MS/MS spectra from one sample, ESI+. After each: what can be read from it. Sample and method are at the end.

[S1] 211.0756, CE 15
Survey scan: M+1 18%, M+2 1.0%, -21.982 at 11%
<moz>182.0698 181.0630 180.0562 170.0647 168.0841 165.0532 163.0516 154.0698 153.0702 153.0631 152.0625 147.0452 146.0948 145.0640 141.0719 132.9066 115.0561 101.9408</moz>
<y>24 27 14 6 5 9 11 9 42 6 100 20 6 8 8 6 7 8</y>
<label>"" "" "" "" "" "" "" "" "C12H9+ (loss of C2H2O2)" "" "" "C9H7O2+ (loss of C5H4)" "" "C10H9O+ (loss of C4H2O)" "" "" "" ""</label>
Ion formula C14H11O2+; adduct and structure open. tR 225 s.

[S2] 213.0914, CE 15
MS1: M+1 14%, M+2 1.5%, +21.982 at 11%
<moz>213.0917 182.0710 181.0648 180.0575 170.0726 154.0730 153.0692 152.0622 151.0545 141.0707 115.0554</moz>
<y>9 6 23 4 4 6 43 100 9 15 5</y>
<label>"precursor" "" "C13H9O+ (loss of CH4O)" "" "" "" "C12H9+ (loss of C2H4O2)" "" "C12H7+ (loss of C2H6O2)" "C11H9+ (loss of C3H4O2)" "C9H7+ (loss of C5H6O2)"</label>
Ion formula C14H13O2+; adduct and structure open. Likely class: Phenols. tR 251 s.

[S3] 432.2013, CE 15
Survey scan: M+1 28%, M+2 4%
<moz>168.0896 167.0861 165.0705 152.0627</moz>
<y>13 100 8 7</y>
<label>"" "C13H11+ (piece *C(c1ccccc1)c1ccccc1)" "C13H9+" ""</label>
Diphenhydramine N-glucuronide, C23H30NO7, [M]+, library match (level 2). SMILES C[N+](C)(CCOC(c1ccccc1)c1ccccc1)C1OC(C(=O)O)C(O)C(O)C1O. Class: Organic oxygen compounds > Organooxygen compounds. tR 358 s.

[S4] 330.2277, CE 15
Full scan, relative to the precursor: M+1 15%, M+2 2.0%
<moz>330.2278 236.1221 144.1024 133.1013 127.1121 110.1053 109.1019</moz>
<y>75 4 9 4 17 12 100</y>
<label>"precursor" "" "C7H14NO2+" "C10H13+" "C8H15O+" "" "C8H13+"</label>
Ion formula C17H32NO5+; adduct and structure open. tR 365 s.

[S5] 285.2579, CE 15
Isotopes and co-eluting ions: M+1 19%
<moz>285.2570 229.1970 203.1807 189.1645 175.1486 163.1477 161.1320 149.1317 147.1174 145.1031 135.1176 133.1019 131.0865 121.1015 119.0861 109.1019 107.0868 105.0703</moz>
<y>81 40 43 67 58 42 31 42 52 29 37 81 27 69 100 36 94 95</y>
<label>"precursor" "C17H25+ (loss of C4H8)" "C15H23+ (loss of C6H10)" "C14H21+ (loss of C7H12)" "C13H19+" "C12H19+" "C12H17+" "C11H17+" "C11H15+" "" "C10H15+" "C10H13+" "C10H11+" "C9H13+" "C9H11+" "C8H13+" "C8H11+" "C8H9+"</label>
Ion formula C21H33+; adduct and structure open. tR 435 s.
Possible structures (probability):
- pregnanediol, CC(O)C1CCC2C3CCC4CC(O)CCC4(C)C3CCC12C as [M+H-2H2O]+, p=30%
- C=C1CCC(=CC=C2CCCC3(C)C(C)CCC23)CC1C as [M+H]+, p=6%
- bolasterone m, CC1CC2CC(O)CCC2(C)C2CCC3(C)C(CCC3(C)O)C12 as [M+H-2H2O]+, p=3%
- something else, p=61%

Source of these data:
Instrument: Waters SYNAPT G2-S
